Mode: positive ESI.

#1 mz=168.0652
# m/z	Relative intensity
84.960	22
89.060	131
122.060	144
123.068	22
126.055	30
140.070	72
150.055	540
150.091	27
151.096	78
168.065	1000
C8H10NO3+; most likely C8H9NO3 as [M+H]+. No structure assigned. Confidence 0.97. RT = 0.4 min.
Assigned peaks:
m/z 122.060 C7H8NO+ (CH2O2 lost)
m/z 126.055 C6H8NO2+ (C2H2O lost)
m/z 140.070 C7H10NO2+ (CO lost)
m/z 150.055 C8H8NO2+ (H2O lost)
m/z 168.065 C8H10NO3+ precursor
Possible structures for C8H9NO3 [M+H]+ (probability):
Pyridoxal, Cc1ncc(CO)c(C=O)c1O (0.28)
3-(5-hydroxy-2-pyridinyl)propanoic acid, O=C(O)CCc1ccc(O)cn1 (0.06)
3-(3-hydroxy-2-pyridinyl)propanoic acid, O=C(O)CCc1ncccc1O (0.06)
other (0.60)

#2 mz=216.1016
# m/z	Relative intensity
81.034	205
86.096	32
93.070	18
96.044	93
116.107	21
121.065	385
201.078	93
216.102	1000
Ion formula C13H14NO2+; adduct and structure open. Confidence 0.99. RT = 0.7 min.
Assigned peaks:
m/z 81.034 C5H5O+
m/z 93.070 C7H9+
m/z 96.044 C5H6NO+
m/z 121.065 C8H9O+ (C5H5NO lost)
m/z 201.078 C12H11NO2+•
m/z 216.102 C13H14NO2+ precursor

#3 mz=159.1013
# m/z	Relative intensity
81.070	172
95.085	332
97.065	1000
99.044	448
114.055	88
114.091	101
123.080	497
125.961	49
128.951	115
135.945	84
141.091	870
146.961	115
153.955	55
C8H15O3+; most likely C8H14O3 as [M+H]+. No structure assigned. Confidence 0.93. RT = 1.1 min.
Assigned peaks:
m/z 81.070 C6H9+ (C2H6O3 lost)
m/z 95.085 C7H11+ (CH2O2 + H2O lost)
m/z 97.065 C6H9O+ (C2H6O2 lost)
m/z 99.044 C5H7O2+ (C3H8O lost)
m/z 123.080 C8H11O+ (2 H2O lost)
m/z 141.091 C8H13O2+ (H2O lost)
Possible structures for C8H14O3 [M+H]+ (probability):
7-keto-n-caprylic acid, CC(=O)CCCCCC(=O)O (0.10)
other (0.90)

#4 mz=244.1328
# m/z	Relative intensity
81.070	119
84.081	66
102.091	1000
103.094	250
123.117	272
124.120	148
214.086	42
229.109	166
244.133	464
Ion formula C15H18NO2+; adduct and structure open. Confidence 0.98. RT = 1.4 min.
Assigned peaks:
m/z 81.070 C6H9+
m/z 84.081 C5H10N+
m/z 102.091 C5H12NO+
m/z 123.117 C9H15+
m/z 214.086 C13H12NO2+ (C2H6 lost)
m/z 229.109 C14H15NO2+•
m/z 244.133 C15H18NO2+ precursor
Possible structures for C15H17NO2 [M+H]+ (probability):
4-methoxy-N-(4-methoxyphenyl)-N-methylaniline, COc1ccc(N(C)c2ccc(OC)cc2)cc1 (0.14)
other (0.86)

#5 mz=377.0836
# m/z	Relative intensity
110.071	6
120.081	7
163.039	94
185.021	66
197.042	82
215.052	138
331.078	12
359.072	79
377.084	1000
Neutral formula C16H18O9 ([M+Na]+); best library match Chlorogenic Acid, SMILES O=C(C=Cc1ccc(O)c(O)c1)OC1CC(O)(C(=O)O)CC(O)C1O. Class: Organooxygen compounds. RT = 1.6 min.
Assigned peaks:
m/z 163.039 C9H7O3+ caffeoyl acylium
m/z 185.021 C9H6NaO3+
m/z 197.042 C7H10NaO5+
m/z 215.052 C7H12NaO6+
m/z 359.072 C16H16NaO8+ (H2O lost)
m/z 377.084 C16H18NaO9+ precursor

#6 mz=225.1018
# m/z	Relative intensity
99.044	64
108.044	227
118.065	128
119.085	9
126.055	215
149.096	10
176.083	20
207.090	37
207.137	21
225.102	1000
Ion formula C14H13N2O+; adduct and structure open. Confidence 0.98. RT = 2.1 min.
Assigned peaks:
m/z 108.044 C6H6NO+
m/z 118.065 C8H8N+
m/z 225.102 C14H13N2O+ precursor

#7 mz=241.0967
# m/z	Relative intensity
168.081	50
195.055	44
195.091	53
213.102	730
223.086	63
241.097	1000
C14H13N2O2+; most likely C14H12N2O2 as [M+H]+. No structure assigned. Confidence 0.95. RT = 2.2 min.
Assigned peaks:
m/z 168.081 C12H10N+ (C2H3NO2 lost)
m/z 195.055 C12H7N2O+ (C2H6O lost)
m/z 195.091 C13H11N2+ (CH2O2 lost)
m/z 213.102 C13H13N2O+ (CO lost)
m/z 223.086 C14H11N2O+ (H2O lost)
m/z 241.097 C14H13N2O2+ precursor
Possible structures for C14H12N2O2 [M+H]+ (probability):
1-Ethyl-beta-carboline-3-carboxylic acid, CCc1nc(C(=O)O)cc2c1[nH]c1ccccc12 (0.38)
1,4-dimethyl-5H-pyrido[4,3-b]indole-3-carboxylic acid, Cc1c(C(=O)O)nc(C)c2c1[nH]c1ccccc12 (0.04)
other (0.58)

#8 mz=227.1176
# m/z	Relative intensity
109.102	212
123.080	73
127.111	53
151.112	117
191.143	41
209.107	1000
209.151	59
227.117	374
Ion formula C14H15N2O+; adduct and structure open. Confidence 1.00. RT = 2.3 min.
Assigned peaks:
m/z 123.080 C8H11O+
m/z 209.107 C14H13N2+ (H2O lost)
m/z 227.117 C14H15N2O+ precursor

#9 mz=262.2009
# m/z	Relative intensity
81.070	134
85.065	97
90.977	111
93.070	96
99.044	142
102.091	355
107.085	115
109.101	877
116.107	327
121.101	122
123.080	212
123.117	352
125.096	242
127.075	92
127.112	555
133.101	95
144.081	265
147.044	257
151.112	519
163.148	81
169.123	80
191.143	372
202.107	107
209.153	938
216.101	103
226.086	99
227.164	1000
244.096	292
Ion formula C13H28NO4+; adduct and structure open. Confidence 1.00. RT = 2.4 min.
Assigned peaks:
m/z 81.070 C6H9+
m/z 85.065 C5H9O+
m/z 93.070 C7H9+
m/z 99.044 C5H7O2+
m/z 107.085 C8H11+
m/z 109.101 C8H13+
m/z 121.101 C9H13+
m/z 123.080 C8H11O+
m/z 123.117 C9H15+
m/z 125.096 C8H13O+
m/z 127.075 C7H11O2+
m/z 127.112 C8H15O+
m/z 133.101 C10H13+
m/z 151.112 C10H15O+
m/z 163.148 C12H19+ (CH9NO4 lost)
m/z 169.123 C10H17O2+ (C3H11NO2 lost)
m/z 191.143 C13H19O+ (H9NO3 lost)
m/z 209.153 C13H21O2+ (2 H2O + NH3 lost)
m/z 227.164 C13H23O3+ (H2O + NH3 lost)

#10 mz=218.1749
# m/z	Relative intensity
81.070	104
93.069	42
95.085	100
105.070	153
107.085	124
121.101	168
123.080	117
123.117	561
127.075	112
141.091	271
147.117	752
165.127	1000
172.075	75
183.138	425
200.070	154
C11H24NO3+; most likely C11H20O3 as [M+NH4]+. No structure assigned. Confidence 0.93. RT = 2.5 min.
Assigned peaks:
m/z 81.070 C6H9+
m/z 93.069 C7H9+
m/z 95.085 C7H11+
m/z 105.070 C8H9+
m/z 107.085 C8H11+
m/z 121.101 C9H13+ (C2H11NO3 lost)
m/z 123.080 C8H11O+ (C3H13NO2 lost)
m/z 123.117 C9H15+ (C2H9NO3 lost)
m/z 141.091 C8H13O2+ (C3H11NO lost)
m/z 147.117 C11H15+ (H9NO3 lost)
m/z 165.127 C11H17O+ (2 H2O + NH3 lost)
m/z 183.138 C11H19O2+ (H2O + NH3 lost)
Possible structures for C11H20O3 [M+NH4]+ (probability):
CC(O)CCCCCC1CCC(=O)O1 (in silico) (0.09)
CC(C)(O)CCCCC1CCC(=O)O1 (in silico) (0.03)
CCC(O)CCCCC1CCC(=O)O1 (in silico) (0.03)
other (0.85)

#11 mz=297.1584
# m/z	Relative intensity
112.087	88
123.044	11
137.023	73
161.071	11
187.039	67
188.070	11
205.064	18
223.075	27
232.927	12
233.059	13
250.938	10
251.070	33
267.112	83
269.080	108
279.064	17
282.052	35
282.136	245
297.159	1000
Not annotated. RT = 2.6 min

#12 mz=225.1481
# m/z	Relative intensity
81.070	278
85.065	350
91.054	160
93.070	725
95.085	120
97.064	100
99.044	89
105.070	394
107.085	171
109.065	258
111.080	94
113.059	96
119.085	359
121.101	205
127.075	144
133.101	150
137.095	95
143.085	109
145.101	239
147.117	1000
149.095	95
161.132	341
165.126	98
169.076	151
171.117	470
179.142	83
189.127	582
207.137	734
Level 3: related to the [M+H]+ ion of 7-methylidene-10-oxo-4-propan-2-ylundec-5-enoic acid, C=C(C=CC(CCC(=O)O)C(C)C)CCC(C)=O, with -C2H4 (-28.0313 Da). So [M+H]+ of C13H20O3. The link is tentative. RT = 2.6 min.
Assigned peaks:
m/z 81.070 C6H9+
m/z 85.065 C5H9O+
m/z 91.054 C7H7+
m/z 93.070 C7H9+
m/z 95.085 C7H11+
m/z 97.064 C6H9O+
m/z 99.044 C5H7O2+
m/z 105.070 C8H9+
m/z 107.085 C8H11+
m/z 109.065 C7H9O+
m/z 111.080 C7H11O+
m/z 113.059 C6H9O2+
m/z 119.085 C9H11+
m/z 121.101 C9H13+
m/z 127.075 C7H11O2+ (C6H10O lost)
m/z 133.101 C10H13+ (C3H8O3 lost)
m/z 137.095 C9H13O+ (C4H8O2 lost)
m/z 145.101 C11H13+ (C2H8O3 lost)
m/z 147.117 C11H15+ (C2H6O3 lost)
m/z 149.095 C10H13O+ (C3H8O2 lost)
m/z 161.132 C12H17+ (CH2O2 + H2O lost)
m/z 165.126 C11H17O+ (C2H4O2 lost)
m/z 171.117 C13H15+ (3 H2O lost)
m/z 189.127 C13H17O+ (2 H2O lost)
m/z 207.137 C13H19O2+ (H2O lost)

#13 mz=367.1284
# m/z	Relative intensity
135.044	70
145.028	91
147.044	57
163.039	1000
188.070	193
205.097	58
[M+H]+, C20H18N2O5, C(=O)(O)C(Cc1c[nH]c2ccccc12)NC(=O)C=Cc1ccc(O)c(O)c1, N-Caffeoyltryptophan [level 2]. Belongs to Organic acids and derivatives > Carboxylic acids and derivatives. RT = 3.1 min.
Assigned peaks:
m/z 135.044 C8H7O2+
m/z 145.028 C9H5O2+
m/z 163.039 C9H7O3+ caffeoyl acylium
m/z 188.070 C11H10NO2+
m/z 205.097 C11H13N2O2+

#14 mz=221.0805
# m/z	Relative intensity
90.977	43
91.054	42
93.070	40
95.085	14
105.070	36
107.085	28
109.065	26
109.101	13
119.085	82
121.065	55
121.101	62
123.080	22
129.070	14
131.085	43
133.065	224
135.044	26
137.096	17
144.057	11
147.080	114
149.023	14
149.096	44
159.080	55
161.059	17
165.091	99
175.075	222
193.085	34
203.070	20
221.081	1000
Ion formula C12H13O4+; adduct and structure open. Confidence 1.00. RT = 3.2 min.
Assigned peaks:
m/z 91.054 C7H7+
m/z 93.070 C7H9+
m/z 105.070 C8H9+
m/z 107.085 C8H11+
m/z 109.065 C7H9O+
m/z 119.085 C9H11+
m/z 121.065 C8H9O+
m/z 121.101 C9H13+ (C3O4 lost)
m/z 123.080 C8H11O+ (C4H2O3 lost)
m/z 129.070 C10H9+ (C2H4O4 lost)
m/z 131.085 C10H11+ (C2H2O4 lost)
m/z 133.065 C9H9O+ (C3H4O3 lost)
m/z 135.044 C8H7O2+ (C4H6O2 lost)
m/z 137.096 C9H13O+ (C3O3 lost)
m/z 147.080 C10H11O+ (C2H2O3 lost)
m/z 149.023 C8H5O3+ (C4H8O lost)
m/z 149.096 C10H13O+ (C2O3 lost)
m/z 159.080 C11H11O+ (CH2O3 lost)
m/z 161.059 C10H9O2+ (C2H4O2 lost)
m/z 165.091 C10H13O2+ (C2O2 lost)
m/z 175.075 C11H11O2+ (CH2O2 lost)
m/z 193.085 C11H13O3+ (CO lost)
m/z 203.070 C12H11O3+ (H2O lost)
m/z 221.081 C12H13O4+ precursor

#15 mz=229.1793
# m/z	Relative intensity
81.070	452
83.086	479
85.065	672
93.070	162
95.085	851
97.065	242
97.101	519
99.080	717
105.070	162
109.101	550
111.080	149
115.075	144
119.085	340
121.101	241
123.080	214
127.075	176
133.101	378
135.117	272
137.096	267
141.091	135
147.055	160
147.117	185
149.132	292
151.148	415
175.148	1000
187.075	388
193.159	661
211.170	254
Ion formula C13H25O3+; adduct and structure open. Confidence 1.00. RT = 3.4 min.
Assigned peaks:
m/z 81.070 C6H9+
m/z 83.086 C6H11+
m/z 85.065 C5H9O+
m/z 93.070 C7H9+
m/z 95.085 C7H11+
m/z 97.065 C6H9O+
m/z 97.101 C7H13+
m/z 99.080 C6H11O+
m/z 105.070 C8H9+
m/z 109.101 C8H13+
m/z 111.080 C7H11O+
m/z 115.075 C6H11O2+
m/z 119.085 C9H11+
m/z 121.101 C9H13+
m/z 123.080 C8H11O+
m/z 127.075 C7H11O2+
m/z 133.101 C10H13+ (C3H12O3 lost)
m/z 135.117 C10H15+ (C3H10O3 lost)
m/z 141.091 C8H13O2+ (C5H12O lost)
m/z 147.117 C11H15+ (C2H10O3 lost)
m/z 149.132 C11H17+ (C2H8O3 lost)
m/z 151.148 C11H19+ (C2H6O3 lost)
m/z 175.148 C13H19+ (3 H2O lost)
m/z 193.159 C13H21O+ (2 H2O lost)

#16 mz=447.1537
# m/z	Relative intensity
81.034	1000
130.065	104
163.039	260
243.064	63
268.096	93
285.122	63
C25H23N2O6+; most likely C25H22N2O6 as [M+H]+. No structure assigned. Class: Carboxylic acids and derivatives. Confidence 0.99. RT = 3.5 min.
Assigned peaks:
m/z 81.034 C5H5O+
m/z 130.065 C9H8N+
m/z 163.039 C9H7O3+
m/z 243.064 C14H11O4+
m/z 268.096 C16H14NO3+
m/z 285.122 C16H17N2O3+
Possible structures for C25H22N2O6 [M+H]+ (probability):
O=C(O)C(Cc1c[nH]c2ccccc12)N(Cc1ccco1)C(=O)C=Cc1ccc(O)c(O)c1 (in silico) (0.22)
other (0.78)

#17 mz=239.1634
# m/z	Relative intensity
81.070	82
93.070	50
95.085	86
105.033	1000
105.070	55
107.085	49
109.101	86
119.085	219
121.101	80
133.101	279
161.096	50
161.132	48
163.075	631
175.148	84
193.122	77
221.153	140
Ion formula C14H23O3+; adduct and structure open. Confidence 0.96. RT = 3.6 min.
Assigned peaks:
m/z 81.070 C6H9+
m/z 93.070 C7H9+
m/z 95.085 C7H11+
m/z 105.033 C7H5O+
m/z 105.070 C8H9+
m/z 107.085 C8H11+
m/z 109.101 C8H13+
m/z 119.085 C9H11+
m/z 121.101 C9H13+
m/z 133.101 C10H13+
m/z 161.096 C11H13O+ (C3H10O2 lost)
m/z 161.132 C12H17+ (C2H6O3 lost)
m/z 175.148 C13H19+ (CH2O2 + H2O lost)
m/z 193.122 C12H17O2+ (C2H6O lost)
m/z 221.153 C14H21O2+ (H2O lost)

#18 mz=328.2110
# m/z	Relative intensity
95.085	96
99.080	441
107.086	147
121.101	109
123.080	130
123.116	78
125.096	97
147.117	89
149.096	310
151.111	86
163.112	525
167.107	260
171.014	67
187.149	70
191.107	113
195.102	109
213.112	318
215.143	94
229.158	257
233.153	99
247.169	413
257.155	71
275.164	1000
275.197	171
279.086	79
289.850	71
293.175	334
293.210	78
C17H30NO5+; most likely C17H26O5 as [M+NH4]+. No structure assigned. Confidence 0.99. RT = 3.7 min.
Assigned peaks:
m/z 95.085 C7H11+
m/z 99.080 C6H11O+
m/z 107.086 C8H11+
m/z 121.101 C9H13+
m/z 123.080 C8H11O+
m/z 123.116 C9H15+
m/z 125.096 C8H13O+
m/z 147.117 C11H15+
m/z 149.096 C10H13O+
m/z 151.111 C10H15O+
m/z 163.112 C11H15O+
m/z 167.107 C10H15O2+
m/z 195.102 C11H15O3+
m/z 213.112 C11H17O4+
m/z 215.143 C15H19O+
m/z 229.158 C16H21O+ (CH9NO4 lost)
m/z 233.153 C15H21O2+ (C2H9NO3 lost)
m/z 247.169 C16H23O2+ (CH7NO3 lost)
m/z 275.164 C17H23O3+ (2 H2O + NH3 lost)
m/z 293.175 C17H25O4+ (H2O + NH3 lost)

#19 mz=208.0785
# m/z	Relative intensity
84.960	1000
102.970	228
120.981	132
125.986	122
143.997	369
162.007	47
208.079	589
No confident match or formula. RT = 3.8 min

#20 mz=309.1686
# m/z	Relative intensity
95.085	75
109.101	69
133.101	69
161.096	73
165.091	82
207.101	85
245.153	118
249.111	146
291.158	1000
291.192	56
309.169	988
C17H25O5+; most likely C17H24O5 as [M+H]+. No structure assigned. Confidence 0.96. RT = 4.1 min.
Assigned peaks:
m/z 95.085 C7H11+
m/z 109.101 C8H13+
m/z 133.101 C10H13+
m/z 161.096 C11H13O+
m/z 165.091 C10H13O2+
m/z 207.101 C12H15O3+
m/z 245.153 C16H21O2+ (CH2O2 + H2O lost)
m/z 291.158 C17H23O4+ (H2O lost)
m/z 309.169 C17H25O5+ precursor

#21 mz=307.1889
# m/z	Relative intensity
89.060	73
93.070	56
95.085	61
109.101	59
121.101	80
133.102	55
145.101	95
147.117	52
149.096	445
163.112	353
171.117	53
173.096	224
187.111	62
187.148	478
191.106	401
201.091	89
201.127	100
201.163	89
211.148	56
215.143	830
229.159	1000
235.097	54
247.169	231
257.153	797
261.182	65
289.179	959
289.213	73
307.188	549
Ion formula C18H27O4+; adduct and structure open. Confidence 1.00. RT = 4.4 min.
Assigned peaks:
m/z 93.070 C7H9+
m/z 95.085 C7H11+
m/z 109.101 C8H13+
m/z 121.101 C9H13+
m/z 133.102 C10H13+
m/z 145.101 C11H13+
m/z 147.117 C11H15+
m/z 149.096 C10H13O+
m/z 163.112 C11H15O+
m/z 171.117 C13H15+
m/z 173.096 C12H13O+
m/z 187.111 C13H15O+
m/z 187.148 C14H19+
m/z 191.106 C12H15O2+
m/z 201.127 C14H17O+
m/z 201.163 C15H21+
m/z 211.148 C16H19+ (C2H8O4 lost)
m/z 215.143 C15H19O+ (C3H8O3 lost)
m/z 229.159 C16H21O+ (C2H6O3 lost)
m/z 247.169 C16H23O2+ (C2H4O2 lost)
m/z 257.153 C17H21O2+ (CH6O2 lost)
m/z 289.179 C18H25O3+ (H2O lost)
m/z 307.188 C18H27O4+ precursor

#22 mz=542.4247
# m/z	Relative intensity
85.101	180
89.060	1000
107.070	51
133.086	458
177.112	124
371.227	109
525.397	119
C27H60NO9+; most likely C27H56O9 as [M+NH4]+. No structure assigned. Class: Organooxygen compounds. Confidence 0.96. RT = 5.4 min.
Assigned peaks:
m/z 85.101 C6H13+
m/z 89.060 C4H9O2+
m/z 107.070 C4H11O3+
m/z 133.086 C6H13O3+
m/z 177.112 C8H17O4+
m/z 371.227 C16H35O9+
Possible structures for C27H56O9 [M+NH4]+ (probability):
CCCCCCCCCCCOCCOCCOCCOCCOCCOCCOCCOCCO (0.18)
CCCCCCCCCC(C)OCCOCCOCCOCCOCCOCCOCCOCCO (in silico) (0.10)
CCCCCCCCC(CC)OCCOCCOCCOCCOCCOCCOCCOCCO (in silico) (0.04)
other (0.68)

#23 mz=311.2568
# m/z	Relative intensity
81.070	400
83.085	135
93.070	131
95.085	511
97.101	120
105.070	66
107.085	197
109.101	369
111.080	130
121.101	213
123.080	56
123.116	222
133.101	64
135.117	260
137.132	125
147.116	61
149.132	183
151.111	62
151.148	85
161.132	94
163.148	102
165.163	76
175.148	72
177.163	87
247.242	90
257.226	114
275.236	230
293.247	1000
Level 3: related to FA 18:2;O, with +CH2 (+14.0157 Da). That gives C19H34O3 ([M+H]+). Suggests one more CH2 (methylated form or homolog). The scaffold is a hypothesis. RT = 5.5 min.
Assigned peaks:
m/z 81.070 C6H9+
m/z 83.085 C6H11+
m/z 93.070 C7H9+
m/z 95.085 C7H11+
m/z 97.101 C7H13+
m/z 105.070 C8H9+
m/z 107.085 C8H11+
m/z 109.101 C8H13+
m/z 111.080 C7H11O+
m/z 121.101 C9H13+
m/z 123.116 C9H15+
m/z 133.101 C10H13+
m/z 135.117 C10H15+
m/z 137.132 C10H17+
m/z 147.116 C11H15+
m/z 149.132 C11H17+
m/z 151.111 C10H15O+
m/z 151.148 C11H19+
m/z 161.132 C12H17+
m/z 163.148 C12H19+
m/z 165.163 C12H21+
m/z 177.163 C13H21+
m/z 247.242 C18H31+ (CH2O2 + H2O lost)
m/z 257.226 C19H29+ (3 H2O lost)
m/z 275.236 C19H31O+ (2 H2O lost)
m/z 293.247 C19H33O2+ (H2O lost)

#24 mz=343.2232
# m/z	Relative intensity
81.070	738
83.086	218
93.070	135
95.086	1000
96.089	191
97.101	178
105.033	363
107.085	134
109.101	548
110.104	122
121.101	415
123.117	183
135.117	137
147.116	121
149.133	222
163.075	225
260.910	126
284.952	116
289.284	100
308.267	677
Ion formula C20H32NaO3+; adduct and structure open. This ion alone may not settle the call. Confidence 0.95. RT = 5.7 min.
Assigned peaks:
m/z 81.070 C6H9+
m/z 83.086 C6H11+
m/z 93.070 C7H9+
m/z 95.086 C7H11+
m/z 97.101 C7H13+
m/z 105.033 C7H5O+
m/z 107.085 C8H11+
m/z 109.101 C8H13+
m/z 121.101 C9H13+
m/z 123.117 C9H15+
m/z 135.117 C10H15+
m/z 147.116 C11H15+
m/z 149.133 C11H17+
m/z 163.075 C10H11O2+

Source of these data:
Sample origin: Homo sapiens
MS platform: Q Exactive
Clinical group: no disease reported
Extract: methanol-water (1:1)
Material: tooth powder
Method: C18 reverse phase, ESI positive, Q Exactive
Dataset: phase2 1000 teeth
MassIVE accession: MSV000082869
